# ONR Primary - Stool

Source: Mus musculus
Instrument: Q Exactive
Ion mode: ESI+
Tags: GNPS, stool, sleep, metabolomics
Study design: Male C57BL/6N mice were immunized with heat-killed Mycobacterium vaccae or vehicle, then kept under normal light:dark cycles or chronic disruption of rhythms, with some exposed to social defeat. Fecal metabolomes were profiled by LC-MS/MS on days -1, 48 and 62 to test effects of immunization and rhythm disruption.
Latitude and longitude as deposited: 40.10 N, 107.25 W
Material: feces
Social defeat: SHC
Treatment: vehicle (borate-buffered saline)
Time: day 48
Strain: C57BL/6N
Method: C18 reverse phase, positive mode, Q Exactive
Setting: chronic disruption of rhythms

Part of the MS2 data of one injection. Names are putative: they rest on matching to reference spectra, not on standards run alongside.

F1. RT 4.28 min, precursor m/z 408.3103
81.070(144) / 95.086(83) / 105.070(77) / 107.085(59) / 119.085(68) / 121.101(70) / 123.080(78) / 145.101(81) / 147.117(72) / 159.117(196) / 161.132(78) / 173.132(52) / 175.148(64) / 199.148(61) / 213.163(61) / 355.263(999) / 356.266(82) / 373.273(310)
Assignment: Composition C24H42NO4+; not identified further. Likely class: Steroids and steroid derivatives. (p = 1.00).
Ranked candidates for C24H38O4 [M+NH4]+: 0.37 Apocholic acid, CC(CCC(=O)O)C1CCC2=C3CCC4CC(O)CCC4(C)C3CC(O)C21C | 0.07 7alpha-hydroxy-3-oxo-5beta-cholan-24-oate, CC(CCC(=O)O)C1CCC2C3C(O)CC4CC(=O)CCC4(C)C3CCC12C | 0.56 other
Peak assignments: 373.273 C24H37O3+ (H2O + NH3 lost) | 355.263 C24H35O2+ (2 H2O + NH3 lost) | 213.163 C16H21+ (C8H21NO4 lost) | 199.148 C15H19+ | 175.148 C13H19+ | 173.132 C13H17+ | 161.132 C12H17+ | 159.117 C12H15+ | 147.117 C11H15+ | 145.101 C11H13+ | 123.080 C8H11O+ | 121.101 C9H13+ | 119.085 C9H11+ | 107.085 C8H11+ | 105.070 C8H9+ | 95.086 C7H11+ | 81.070 C6H9+

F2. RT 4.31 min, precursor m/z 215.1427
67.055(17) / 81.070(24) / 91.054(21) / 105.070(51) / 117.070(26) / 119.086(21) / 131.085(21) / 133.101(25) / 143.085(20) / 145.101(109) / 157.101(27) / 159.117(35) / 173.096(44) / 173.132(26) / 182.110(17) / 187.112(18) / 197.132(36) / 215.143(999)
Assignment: Composition C15H19O+; not identified further. (p = 1.00).
Peak assignments: 215.143 C15H19O+ precursor | 197.132 C15H17+ (H2O lost) | 187.112 C13H15O+ (C2H4 lost) | 182.110 C14H14+• | 173.132 C13H17+ (C2H2O lost) | 173.096 C12H13O+ (C3H6 lost) | 159.117 C12H15+ (C3H4O lost) | 157.101 C12H13+ (C3H6O lost) | 145.101 C11H13+ (C4H6O lost) | 143.085 C11H11+ (C4H8O lost) | 133.101 C10H13+ (C5H6O lost) | 131.085 C10H11+ (C5H8O lost) | 119.086 C9H11+ (C6H8O lost) | 117.070 C9H9+ (C6H10O lost) | 105.070 C8H9+ (C7H10O lost) | 91.054 C7H7+ (C8H12O lost) | 81.070 C6H9+ (C9H10O lost) | 67.055 C5H7+ (C10H12O lost)

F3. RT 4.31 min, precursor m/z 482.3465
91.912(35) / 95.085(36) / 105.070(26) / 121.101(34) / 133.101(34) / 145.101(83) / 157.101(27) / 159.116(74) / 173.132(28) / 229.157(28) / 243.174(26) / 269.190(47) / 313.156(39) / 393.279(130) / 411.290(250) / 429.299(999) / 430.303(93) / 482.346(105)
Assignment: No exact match. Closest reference: trihydroxycholestanoic acid, CC(CCCC(C)C1CCC2C3C(O)CC4CC(O)CCC4(C)C3CC(O)C12C)C(=O)O ([M+NH4]+ 468.3684), shifted by +13.9793 (+O -H2). That gives C27H44O6 ([M+NH4]+). Treat the relationship as a lead only.
Peak assignments: 482.346 C27H48NO6+ precursor | 429.299 C27H41O4+ (2 H2O + NH3 lost) | 411.290 C27H39O3+ (H9NO3 lost) | 393.279 C27H37O2+ (H11NO4 lost) | 173.132 C13H17+ | 159.116 C12H15+ | 157.101 C12H13+ | 145.101 C11H13+ | 133.101 C10H13+ | 121.101 C9H13+ | 105.070 C8H9+ | 95.085 C7H11+

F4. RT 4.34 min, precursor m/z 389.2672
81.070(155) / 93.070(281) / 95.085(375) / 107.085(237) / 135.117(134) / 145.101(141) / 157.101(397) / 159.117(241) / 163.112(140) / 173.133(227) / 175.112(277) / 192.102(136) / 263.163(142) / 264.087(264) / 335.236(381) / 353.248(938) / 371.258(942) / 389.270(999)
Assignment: Composition C24H37O4+; not identified further. Likely class: Steroids and steroid derivatives. (p = 0.99).
Ranked candidates: 0.18 3beta-Hydroxy-7-oxochol-5-en-24-oic Acid, CC(CCC(=O)O)C1CCC2C3C(=O)C=C4CC(O)CCC4(C)C3CCC12C as [M+H]+ | 0.14 3beta-Hydroxy-11-oxo-5beta-chol-8-en-24-oic Acid, CC(CCC(=O)O)C1CCC2C3=C(C(=O)CC21C)C1(C)CCC(O)CC1CC3 as [M+H]+ | 0.09 CC(CCC(=O)O)C1CCC2C3C(=O)C(O)C4CC(O)CCC4(C)C3CCC12C as [M+H-H2O]+ | 0.06 CC(CCC(=O)O)C1CCC2C3C(=O)CC4CCCCC4(C)C3C(=O)CC12C as [M+H]+ | 0.53 other
Peak assignments: 389.270 C24H37O4+ precursor | 371.258 C24H35O3+ (H2O lost) | 353.248 C24H33O2+ (2 H2O lost) | 335.236 C24H31O+ (3 H2O lost) | 263.163 C16H23O3+ (C8H14O lost) | 175.112 C12H15O+ | 173.133 C13H17+ | 163.112 C11H15O+ | 159.117 C12H15+ | 157.101 C12H13+ | 145.101 C11H13+ | 135.117 C10H15+ | 107.085 C8H11+ | 95.085 C7H11+ | 93.070 C7H9+ | 81.070 C6H9+

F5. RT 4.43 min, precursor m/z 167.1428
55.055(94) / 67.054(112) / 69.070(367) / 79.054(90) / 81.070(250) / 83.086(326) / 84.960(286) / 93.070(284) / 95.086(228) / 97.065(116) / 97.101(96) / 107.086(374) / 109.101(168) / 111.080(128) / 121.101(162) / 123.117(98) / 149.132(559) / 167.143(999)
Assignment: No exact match. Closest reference: Citronellic acid, CC(C)=CCCC(C)CC(=O)O ([M+H-H2O]+ 153.1274), shifted by +14.0157 (+CH2). Ion formula C11H19O+. Suggests one more CH2 (methylated form or homolog). The scaffold is a hypothesis.
Peak assignments: 167.143 C11H19O+ precursor | 149.132 C11H17+ (H2O lost) | 123.117 C9H15+ (C2H4O lost) | 121.101 C9H13+ (C2H6O lost) | 111.080 C7H11O+ (C4H8 lost) | 109.101 C8H13+ (C3H6O lost) | 107.086 C8H11+ (C3H8O lost) | 97.101 C7H13+ (C4H6O lost) | 97.065 C6H9O+ (C5H10 lost) | 95.086 C7H11+ (C4H8O lost) | 93.070 C7H9+ (C4H10O lost) | 83.086 C6H11+ (C5H8O lost) | 81.070 C6H9+ (C5H10O lost) | 79.054 C6H7+ (C5H12O lost) | 69.070 C5H9+ (C6H10O lost) | 67.054 C5H7+ (C6H12O lost) | 55.055 C4H7+ (C7H12O lost)

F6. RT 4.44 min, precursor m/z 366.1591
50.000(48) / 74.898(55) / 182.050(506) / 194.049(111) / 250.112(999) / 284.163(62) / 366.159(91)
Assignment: C16H24N5O3S+; most likely C16H23N5O3S as [M+H]+. No structure assigned. Likely class: Purine nucleosides. (p = 0.93).
Ranked candidates for C16H23N5O3S [M+H]+: 0.19 CSc1nc(NCC=C(C)C)c2ncn(C3CC(O)C(CO)O3)c2n1 (in silico) | 0.81 other
Peak assignments: 366.159 C16H24N5O3S+ precursor | 250.112 C11H16N5S+ (C5H8O3 lost) | 194.049 C7H8N5S+ (C9H16O3 lost) | 182.050 C6H8N5S+ (C10H16O3 lost)

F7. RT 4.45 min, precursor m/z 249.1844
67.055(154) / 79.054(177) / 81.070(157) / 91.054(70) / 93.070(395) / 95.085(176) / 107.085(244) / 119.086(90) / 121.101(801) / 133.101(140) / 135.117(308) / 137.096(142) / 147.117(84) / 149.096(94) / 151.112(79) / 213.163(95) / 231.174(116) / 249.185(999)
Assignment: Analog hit: FA 18:3;O | [M+H-H2O]+ | delta -28.0313 | -C2H4. Ion formula C16H25O2+. Treat the relationship as a lead only.
Peak assignments: 249.185 C16H25O2+ precursor | 231.174 C16H23O+ (H2O lost) | 213.163 C16H21+ (2 H2O lost) | 149.096 C10H13O+ (C6H12O lost) | 147.117 C11H15+ (C5H10O2 lost) | 137.096 C9H13O+ (C7H12O lost) | 135.117 C10H15+ (C6H10O2 lost) | 133.101 C10H13+ (C6H12O2 lost) | 121.101 C9H13+ (C7H12O2 lost) | 119.086 C9H11+ (C7H14O2 lost) | 107.085 C8H11+ (C8H14O2 lost) | 95.085 C7H11+ (C9H14O2 lost) | 93.070 C7H9+ (C9H16O2 lost) | 91.054 C7H7+ (C9H18O2 lost) | 81.070 C6H9+ (C10H16O2 lost) | 79.054 C6H7+ (C10H18O2 lost) | 67.055 C5H7+ (C11H18O2 lost)

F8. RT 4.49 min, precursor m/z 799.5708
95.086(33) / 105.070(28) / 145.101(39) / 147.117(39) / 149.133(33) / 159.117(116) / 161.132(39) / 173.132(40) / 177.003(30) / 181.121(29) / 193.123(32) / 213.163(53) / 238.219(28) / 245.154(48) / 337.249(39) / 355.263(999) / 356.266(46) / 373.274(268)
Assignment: Composition C48H79O9+; not identified further. This ion alone may not settle the call. (p = 0.91).
Peak assignments: 373.274 C24H37O3+ | 355.263 C24H35O2+ | 245.154 C16H21O2+ | 213.163 C16H21+ | 159.117 C12H15+

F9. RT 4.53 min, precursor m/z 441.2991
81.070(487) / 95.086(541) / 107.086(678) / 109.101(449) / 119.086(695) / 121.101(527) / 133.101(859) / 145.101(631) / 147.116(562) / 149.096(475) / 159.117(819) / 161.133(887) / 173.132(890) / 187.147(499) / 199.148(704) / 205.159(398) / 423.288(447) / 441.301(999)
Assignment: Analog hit: a known compound | COC(=O)C1(C)CCC2(C)CCC3(C)C(=C2C1)CC(=O)C1C2(C)CCC(=O)C(C)(C)C2CCC13C | [M+H]+ | delta -42.0470 | -C3H6. So [M+H]+ of C28H40O4. The link is tentative.
Peak assignments: 441.301 C28H41O4+ precursor | 423.288 C28H39O3+ (H2O lost) | 205.159 C14H21O+ | 199.148 C15H19+ | 187.147 C14H19+ | 173.132 C13H17+ | 161.133 C12H17+ | 159.117 C12H15+ | 149.096 C10H13O+ | 147.116 C11H15+ | 145.101 C11H13+ | 133.101 C10H13+ | 121.101 C9H13+ | 119.086 C9H11+ | 109.101 C8H13+ | 107.086 C8H11+ | 95.086 C7H11+ | 81.070 C6H9+

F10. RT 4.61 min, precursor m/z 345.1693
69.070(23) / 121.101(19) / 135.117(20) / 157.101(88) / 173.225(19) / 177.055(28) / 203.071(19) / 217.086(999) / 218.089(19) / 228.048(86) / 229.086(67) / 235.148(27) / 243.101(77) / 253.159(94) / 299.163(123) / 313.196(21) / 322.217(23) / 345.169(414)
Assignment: Composition C20H25O5+; not identified further. Likely class: Prenol lipids. (p = 1.00).
Peak assignments: 345.169 C20H25O5+ precursor | 299.163 C19H23O3+ (CH2O2 lost) | 253.159 C18H21O+ (C2H4O4 lost) | 243.101 C15H15O3+ (C5H10O2 lost) | 229.086 C14H13O3+ (C6H12O2 lost) | 217.086 C13H13O3+ (C7H12O2 lost) | 157.101 C12H13+ (C8H12O5 lost)

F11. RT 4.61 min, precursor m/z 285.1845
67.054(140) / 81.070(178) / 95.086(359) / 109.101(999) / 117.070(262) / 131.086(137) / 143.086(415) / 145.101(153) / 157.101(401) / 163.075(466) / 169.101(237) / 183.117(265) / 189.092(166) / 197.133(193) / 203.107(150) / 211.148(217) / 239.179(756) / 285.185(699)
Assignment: Composition C19H25O2+; not identified further. (p = 1.00).
Peak assignments: 285.185 C19H25O2+ precursor | 239.179 C18H23+ (CH2O2 lost) | 211.148 C16H19+ (C3H6O2 lost) | 203.107 C13H15O2+ (C6H10 lost) | 197.133 C15H17+ (C4H8O2 lost) | 189.092 C12H13O2+ (C7H12 lost) | 183.117 C14H15+ (C5H10O2 lost) | 169.101 C13H13+ (C6H12O2 lost) | 163.075 C10H11O2+ (C9H14 lost) | 157.101 C12H13+ (C7H12O2 lost) | 145.101 C11H13+ (C8H12O2 lost) | 143.086 C11H11+ (C8H14O2 lost) | 131.086 C10H11+ (C9H14O2 lost) | 117.070 C9H9+ (C10H16O2 lost) | 109.101 C8H13+ (C11H12O2 lost) | 95.086 C7H11+ (C12H14O2 lost) | 81.070 C6H9+ | 67.054 C5H7+

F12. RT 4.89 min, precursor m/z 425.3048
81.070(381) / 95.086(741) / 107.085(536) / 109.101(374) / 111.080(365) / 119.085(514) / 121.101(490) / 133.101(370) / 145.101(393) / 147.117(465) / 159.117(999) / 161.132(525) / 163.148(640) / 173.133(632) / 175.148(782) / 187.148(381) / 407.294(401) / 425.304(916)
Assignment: Level 3: related to the [M+H]+ ion of 3-Hydroxy-11-ursen-28,13-olide, CC1CCC23CCC4(C)C5(C)CCC6C(C)(C)C(O)CCC6(C)C5C=CC4(OC2=O)C3C1C, with -C2H6 (-30.0470 Da). So [M+H]+ of C28H40O3. The link is tentative.
Peak assignments: 425.304 C28H41O3+ precursor | 407.294 C28H39O2+ (H2O lost) | 187.148 C14H19+ | 175.148 C13H19+ | 173.133 C13H17+ | 163.148 C12H19+ | 161.132 C12H17+ | 159.117 C12H15+ | 147.117 C11H15+ | 145.101 C11H13+ | 133.101 C10H13+ | 121.101 C9H13+ | 119.085 C9H11+ | 111.080 C7H11O+ | 109.101 C8H13+ | 107.085 C8H11+ | 95.086 C7H11+ | 81.070 C6H9+

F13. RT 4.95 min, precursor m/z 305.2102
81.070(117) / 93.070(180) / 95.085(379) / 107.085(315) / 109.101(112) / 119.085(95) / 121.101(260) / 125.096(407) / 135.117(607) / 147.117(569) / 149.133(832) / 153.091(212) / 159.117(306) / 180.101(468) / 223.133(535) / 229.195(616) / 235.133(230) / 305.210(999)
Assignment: C19H29O3+; most likely C19H28O3 as [M+H]+. No structure assigned. (p = 0.87).
Peak assignments: 305.210 C19H29O3+ precursor | 235.133 C14H19O3+ (C5H10 lost) | 229.195 C17H25+ (C2H4O3 lost) | 223.133 C13H19O3+ (C6H10 lost) | 159.117 C12H15+ (C7H14O3 lost) | 153.091 C9H13O2+ (C10H16O lost) | 149.133 C11H17+ (C8H12O3 lost) | 147.117 C11H15+ (C8H14O3 lost) | 135.117 C10H15+ (C9H14O3 lost) | 125.096 C8H13O+ (C11H16O2 lost) | 121.101 C9H13+ (C10H16O3 lost) | 119.085 C9H11+ (C10H18O3 lost) | 109.101 C8H13+ (C11H16O3 lost) | 107.085 C8H11+ (C11H18O3 lost) | 95.085 C7H11+ | 93.070 C7H9+ | 81.070 C6H9+

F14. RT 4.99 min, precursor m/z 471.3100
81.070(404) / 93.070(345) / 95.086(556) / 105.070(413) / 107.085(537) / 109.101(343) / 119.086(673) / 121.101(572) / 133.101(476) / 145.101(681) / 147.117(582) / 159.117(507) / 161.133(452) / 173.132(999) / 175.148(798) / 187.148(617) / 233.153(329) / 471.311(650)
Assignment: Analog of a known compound (CC1(C(=O)O)CCC2(C)CCC3(C)C(=C2C1)CC(=O)C1C2(C)CCC(=O)C(C)(C)C2CCC13C); mass difference +1.9793, +O -CH2. That gives C29H42O5 ([M+H]+). The formula is firmer than the structure.
Peak assignments: 471.311 C29H43O5+ precursor | 187.148 C14H19+ | 175.148 C13H19+ | 173.132 C13H17+ | 161.133 C12H17+ | 159.117 C12H15+ | 147.117 C11H15+ | 145.101 C11H13+ | 133.101 C10H13+ | 121.101 C9H13+ | 119.086 C9H11+ | 109.101 C8H13+ | 107.085 C8H11+ | 105.070 C8H9+ | 95.086 C7H11+ | 93.070 C7H9+ | 81.070 C6H9+

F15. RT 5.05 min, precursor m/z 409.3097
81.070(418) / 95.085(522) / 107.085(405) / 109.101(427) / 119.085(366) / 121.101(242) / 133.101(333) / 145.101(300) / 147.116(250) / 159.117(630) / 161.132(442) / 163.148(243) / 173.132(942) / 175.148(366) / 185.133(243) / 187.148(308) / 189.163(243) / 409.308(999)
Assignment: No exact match. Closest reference: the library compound, CC(=CCCC(C)C1CCC2(C)C3=CCC4C(C)(C)C(=O)CCC4(C)C3CCC12C)C(=O)O ([M+H-H2O]+ 437.3414), shifted by -28.0313 (-C2H4). Ion formula C28H41O2+. The scaffold is a hypothesis.
Peak assignments: 409.308 C28H41O2+ precursor | 189.163 C14H21+ | 187.148 C14H19+ | 185.133 C14H17+ | 175.148 C13H19+ | 173.132 C13H17+ | 163.148 C12H19+ | 161.132 C12H17+ | 159.117 C12H15+ | 147.116 C11H15+ | 145.101 C11H13+ | 133.101 C10H13+ | 121.101 C9H13+ | 119.085 C9H11+ | 109.101 C8H13+ | 107.085 C8H11+ | 95.085 C7H11+ | 81.070 C6H9+

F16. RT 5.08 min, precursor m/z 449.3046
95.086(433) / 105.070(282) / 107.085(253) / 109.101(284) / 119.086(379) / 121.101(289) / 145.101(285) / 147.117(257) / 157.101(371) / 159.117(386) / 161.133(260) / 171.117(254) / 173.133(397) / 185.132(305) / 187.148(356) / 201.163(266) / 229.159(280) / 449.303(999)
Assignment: Composition C30H41O3+; not identified further. (p = 1.00).
Peak assignments: 449.303 C30H41O3+ precursor | 229.159 C16H21O+ | 201.163 C15H21+ | 187.148 C14H19+ | 185.132 C14H17+ | 173.133 C13H17+ | 171.117 C13H15+ | 161.133 C12H17+ | 159.117 C12H15+ | 157.101 C12H13+ | 147.117 C11H15+ | 145.101 C11H13+ | 121.101 C9H13+ | 119.086 C9H11+ | 109.101 C8H13+ | 107.085 C8H11+ | 105.070 C8H9+ | 95.086 C7H11+

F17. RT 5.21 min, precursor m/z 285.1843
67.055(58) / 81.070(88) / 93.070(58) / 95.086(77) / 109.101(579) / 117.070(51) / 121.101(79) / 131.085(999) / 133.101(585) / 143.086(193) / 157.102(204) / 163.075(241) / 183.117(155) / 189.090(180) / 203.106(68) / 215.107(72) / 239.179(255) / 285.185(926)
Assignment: Composition C19H25O2+; not identified further. (p = 1.00).
Peak assignments: 285.185 C19H25O2+ precursor | 239.179 C18H23+ (CH2O2 lost) | 215.107 C14H15O2+ (C5H10 lost) | 203.106 C13H15O2+ (C6H10 lost) | 189.090 C12H13O2+ (C7H12 lost) | 183.117 C14H15+ (C5H10O2 lost) | 163.075 C10H11O2+ (C9H14 lost) | 157.102 C12H13+ (C7H12O2 lost) | 143.086 C11H11+ (C8H14O2 lost) | 133.101 C10H13+ (C9H12O2 lost) | 131.085 C10H11+ (C9H14O2 lost) | 121.101 C9H13+ (C10H12O2 lost) | 117.070 C9H9+ (C10H16O2 lost) | 109.101 C8H13+ (C11H12O2 lost) | 95.086 C7H11+ (C12H14O2 lost) | 93.070 C7H9+ (C12H16O2 lost) | 81.070 C6H9+ | 67.055 C5H7+

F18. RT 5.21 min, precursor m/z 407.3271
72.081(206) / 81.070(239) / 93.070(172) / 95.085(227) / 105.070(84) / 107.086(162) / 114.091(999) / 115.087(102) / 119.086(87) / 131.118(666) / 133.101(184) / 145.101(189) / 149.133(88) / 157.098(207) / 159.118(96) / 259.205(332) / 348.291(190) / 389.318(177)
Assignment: Composition C24H43N2O3+; not identified further. (p = 0.92).
Peak assignments: 259.205 C18H27O+ (C6H16N2O2 lost) | 159.118 C12H15+ | 157.098 C7H13N2O2+ | 149.133 C11H17+ | 145.101 C11H13+ | 133.101 C10H13+ | 131.118 C6H15N2O+ | 119.086 C9H11+ | 115.087 C5H11N2O+ | 114.091 C6H12NO+ | 107.086 C8H11+ | 105.070 C8H9+ | 95.085 C7H11+ | 93.070 C7H9+ | 81.070 C6H9+ | 72.081 C4H10N+

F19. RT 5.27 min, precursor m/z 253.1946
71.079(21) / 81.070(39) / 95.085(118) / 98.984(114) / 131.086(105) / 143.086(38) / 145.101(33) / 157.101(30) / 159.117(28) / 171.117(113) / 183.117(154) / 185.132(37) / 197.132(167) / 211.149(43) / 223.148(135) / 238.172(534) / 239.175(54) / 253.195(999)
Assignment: Composition C19H25+; not identified further. (p = 0.99).
Peak assignments: 253.195 C19H25+ precursor | 238.172 C18H22+• | 223.148 C17H19+ (C2H6 lost) | 211.149 C16H19+ (C3H6 lost) | 197.132 C15H17+ (C4H8 lost) | 185.132 C14H17+ (C5H8 lost) | 183.117 C14H15+ (C5H10 lost) | 171.117 C13H15+ (C6H10 lost) | 159.117 C12H15+ (C7H10 lost) | 157.101 C12H13+ (C7H12 lost) | 145.101 C11H13+ (C8H12 lost) | 143.086 C11H11+ (C8H14 lost) | 131.086 C10H11+ (C9H14 lost) | 95.085 C7H11+ (C12H14 lost) | 81.070 C6H9+ (C13H16 lost)

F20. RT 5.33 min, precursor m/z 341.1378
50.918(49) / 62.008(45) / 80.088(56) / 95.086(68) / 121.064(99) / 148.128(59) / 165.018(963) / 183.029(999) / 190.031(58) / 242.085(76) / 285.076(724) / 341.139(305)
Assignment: Composition C20H21O5+; not identified further. Likely class: Flavonoids. (p = 1.00).
Peak assignments: 341.139 C20H21O5+ precursor | 285.076 C16H13O5+ (C4H8 lost) | 183.029 C8H7O5+ (C12H14 lost) | 165.018 C8H5O4+ (C12H16O lost) | 121.064 C8H9O+ | 95.086 C7H11+

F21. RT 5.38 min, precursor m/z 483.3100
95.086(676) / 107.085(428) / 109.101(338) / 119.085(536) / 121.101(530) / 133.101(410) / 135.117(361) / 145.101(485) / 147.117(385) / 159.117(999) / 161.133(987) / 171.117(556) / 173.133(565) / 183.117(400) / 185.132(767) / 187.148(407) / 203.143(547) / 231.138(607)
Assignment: Composition C30H43O5+; not identified further. (p = 0.99).
Peak assignments: 231.138 C15H19O2+ | 203.143 C14H19O+ | 187.148 C14H19+ | 185.132 C14H17+ | 183.117 C14H15+ | 173.133 C13H17+ | 171.117 C13H15+ | 161.133 C12H17+ | 159.117 C12H15+ | 147.117 C11H15+ | 145.101 C11H13+ | 135.117 C10H15+ | 133.101 C10H13+ | 121.101 C9H13+ | 119.085 C9H11+ | 109.101 C8H13+ | 107.085 C8H11+ | 95.086 C7H11+

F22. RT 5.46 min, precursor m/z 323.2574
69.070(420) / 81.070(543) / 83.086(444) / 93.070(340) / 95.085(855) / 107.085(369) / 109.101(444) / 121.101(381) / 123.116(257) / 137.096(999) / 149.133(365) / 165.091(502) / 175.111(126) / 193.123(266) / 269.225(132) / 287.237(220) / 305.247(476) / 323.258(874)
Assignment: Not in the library, but it fragments like FA 20:3 offset by +15.9949 = +O. Formula C20H34O3, [M+H]+. Treat the relationship as a lead only.
Peak assignments: 323.258 C20H35O3+ precursor | 305.247 C20H33O2+ (H2O lost) | 287.237 C20H31O+ (2 H2O lost) | 193.123 C12H17O2+ (C8H18O lost) | 175.111 C12H15O+ (C8H20O2 lost) | 165.091 C10H13O2+ (C10H22O lost) | 149.133 C11H17+ (C9H18O3 lost) | 137.096 C9H13O+ (C11H22O2 lost) | 123.116 C9H15+ | 121.101 C9H13+ | 109.101 C8H13+ | 107.085 C8H11+ | 95.085 C7H11+ | 93.070 C7H9+ | 83.086 C6H11+ | 81.070 C6H9+ | 69.070 C5H9+

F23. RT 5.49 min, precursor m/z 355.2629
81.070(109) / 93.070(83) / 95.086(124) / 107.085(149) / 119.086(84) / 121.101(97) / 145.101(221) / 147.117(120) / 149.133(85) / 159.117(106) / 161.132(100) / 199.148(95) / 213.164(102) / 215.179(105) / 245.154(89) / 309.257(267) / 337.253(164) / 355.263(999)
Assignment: Putatively 12-Ketolithocholic acid (C24H38O4, [M+H-2H2O]+): CC(CCC(=O)O)C1CCC2C3CCC4CC(O)CCC4(C)C3CC(=O)C12C Regioisomers cannot be ruled out by MS2. Compound class: Lipids and lipid-like molecules > Steroids and steroid derivatives.
Peak assignments: 355.263 C24H35O2+ precursor | 337.253 C24H33O+ (H2O lost) | 309.257 C23H33+ (CH2O2 lost) | 245.154 C16H21O2+ (C8H14 lost) | 215.179 C16H23+ (C8H12O2 lost) | 213.164 C16H21+ (C8H14O2 lost) | 199.148 C15H19+ (C9H16O2 lost) | 161.132 C12H17+ (C12H18O2 lost) | 159.117 C12H15+ (C12H20O2 lost) | 149.133 C11H17+ | 147.117 C11H15+ | 145.101 C11H13+ | 121.101 C9H13+ | 119.086 C9H11+ | 107.085 C8H11+ | 95.086 C7H11+

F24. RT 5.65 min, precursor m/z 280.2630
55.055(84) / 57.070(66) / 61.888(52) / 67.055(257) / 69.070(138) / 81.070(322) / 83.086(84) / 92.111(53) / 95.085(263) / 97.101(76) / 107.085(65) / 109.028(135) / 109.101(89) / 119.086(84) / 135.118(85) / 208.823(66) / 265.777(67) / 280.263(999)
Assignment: Composition C18H34NO+; not identified further. (p = 1.00).
Peak assignments: 280.263 C18H34NO+ precursor | 119.086 C9H11+ (C9H23NO lost) | 109.101 C8H13+ (C10H21NO lost) | 107.085 C8H11+ (C10H23NO lost) | 97.101 C7H13+ (C11H21NO lost) | 95.085 C7H11+ (C11H23NO lost) | 83.086 C6H11+ (C12H23NO lost) | 81.070 C6H9+ (C12H25NO lost) | 69.070 C5H9+ | 67.055 C5H7+ | 57.070 C4H9+ | 55.055 C4H7+

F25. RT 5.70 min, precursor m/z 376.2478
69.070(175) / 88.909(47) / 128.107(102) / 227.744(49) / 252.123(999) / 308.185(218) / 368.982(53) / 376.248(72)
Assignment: Composition C22H34NO4+; not identified further. (p = 0.97).
Peak assignments: 376.248 C22H34NO4+ precursor | 308.185 C17H26NO4+ (C5H8 lost) | 252.123 C13H18NO4+ (C9H16 lost) | 128.107 C7H14NO+ | 69.070 C5H9+

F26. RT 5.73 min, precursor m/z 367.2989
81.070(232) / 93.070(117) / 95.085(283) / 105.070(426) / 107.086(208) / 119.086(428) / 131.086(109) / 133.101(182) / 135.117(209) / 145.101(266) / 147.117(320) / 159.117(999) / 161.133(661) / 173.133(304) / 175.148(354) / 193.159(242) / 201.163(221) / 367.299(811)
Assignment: Composition C26H39O+; not identified further. (p = 0.94).
Peak assignments: 367.299 C26H39O+ precursor | 201.163 C15H21+ (C11H18O lost) | 193.159 C13H21O+ (C13H18 lost) | 175.148 C13H19+ (C13H20O lost) | 173.133 C13H17+ (C13H22O lost) | 161.133 C12H17+ | 159.117 C12H15+ | 147.117 C11H15+ | 145.101 C11H13+ | 135.117 C10H15+ | 133.101 C10H13+ | 131.086 C10H11+ | 119.086 C9H11+ | 107.086 C8H11+ | 105.070 C8H9+ | 95.085 C7H11+ | 93.070 C7H9+ | 81.070 C6H9+

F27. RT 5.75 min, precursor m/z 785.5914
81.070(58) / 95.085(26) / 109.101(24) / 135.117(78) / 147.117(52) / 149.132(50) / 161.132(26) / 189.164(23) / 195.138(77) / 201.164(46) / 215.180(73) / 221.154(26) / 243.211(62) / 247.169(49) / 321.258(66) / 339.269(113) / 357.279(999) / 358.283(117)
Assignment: Composition C48H81O8+; not identified further. Likely class: Steroids and steroid derivatives. (p = 1.00).
Ranked candidates for C24H40O4 [2M+H]+: 0.30 Deoxycholic acid, CC(CCC(=O)O)C1CCC2C3CCC4CC(O)CCC4(C)C3CC(O)C12C | 0.14 ChenoDeoxyCholic acid, CC(CCC(=O)O)C1CCC2C3C(O)CC4CC(O)CCC4(C)C3CCC12C | 0.07 Hyodeoxycholic acid, CC(CCC(=O)O)C1CCC2C3CC(O)C4CC(O)CCC4(C)C3CCC12C | 0.04 1beta,3alpha-Dihydroxy-5beta-cholan-24-oic Acid, CC(CCC(=O)O)C1CCC2C3CCC4CC(O)CC(O)C4(C)C3CCC12C | 0.04 CC(CCC(=O)O)C1CCC2C3CCC4CC(O)CCC4(C)C3C(O)CC12C | 0.41 other
Peak assignments: 357.279 C24H37O2+ | 339.269 C24H35O+ | 321.258 C24H33+ | 247.169 C16H23O2+ | 243.211 C18H27+ | 215.180 C16H23+ | 201.164 C15H21+ | 195.138 C12H19O2+ | 149.132 C11H17+ | 147.117 C11H15+ | 135.117 C10H15+ | 81.070 C6H9+

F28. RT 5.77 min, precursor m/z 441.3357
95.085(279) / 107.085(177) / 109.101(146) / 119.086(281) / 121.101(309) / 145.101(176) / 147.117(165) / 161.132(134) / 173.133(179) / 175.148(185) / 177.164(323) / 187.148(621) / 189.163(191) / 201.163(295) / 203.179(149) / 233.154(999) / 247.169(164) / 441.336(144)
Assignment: Level 3: related to the [M+H]+ ion of 3-Hydroxy-11-ursen-28,13-olide, CC1CCC23CCC4(C)C5(C)CCC6C(C)(C)C(O)CCC6(C)C5C=CC4(OC2=O)C3C1C, with -CH2 (-14.0157 Da). Ion C29H45O3+, neutral C29H44O3. The formula is firmer than the structure.
Peak assignments: 441.336 C29H45O3+ precursor | 247.169 C16H23O2+ (C13H22O lost) | 233.154 C15H21O2+ | 203.179 C15H23+ | 201.163 C15H21+ | 189.163 C14H21+ | 187.148 C14H19+ | 177.164 C13H21+ | 175.148 C13H19+ | 173.133 C13H17+ | 161.132 C12H17+ | 147.117 C11H15+ | 145.101 C11H13+ | 121.101 C9H13+ | 119.086 C9H11+ | 109.101 C8H13+ | 107.085 C8H11+ | 95.085 C7H11+

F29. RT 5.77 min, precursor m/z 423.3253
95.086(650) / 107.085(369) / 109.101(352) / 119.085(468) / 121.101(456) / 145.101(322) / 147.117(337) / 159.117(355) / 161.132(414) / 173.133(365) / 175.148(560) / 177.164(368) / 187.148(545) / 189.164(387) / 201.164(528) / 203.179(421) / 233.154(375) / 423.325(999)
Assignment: Composition C29H43O2+; not identified further. (p = 1.00).
Peak assignments: 423.325 C29H43O2+ precursor | 233.154 C15H21O2+ (C14H22 lost) | 203.179 C15H23+ | 201.164 C15H21+ | 189.164 C14H21+ | 187.148 C14H19+ | 177.164 C13H21+ | 175.148 C13H19+ | 173.133 C13H17+ | 161.132 C12H17+ | 159.117 C12H15+ | 147.117 C11H15+ | 145.101 C11H13+ | 121.101 C9H13+ | 119.085 C9H11+ | 109.101 C8H13+ | 107.085 C8H11+ | 95.086 C7H11+
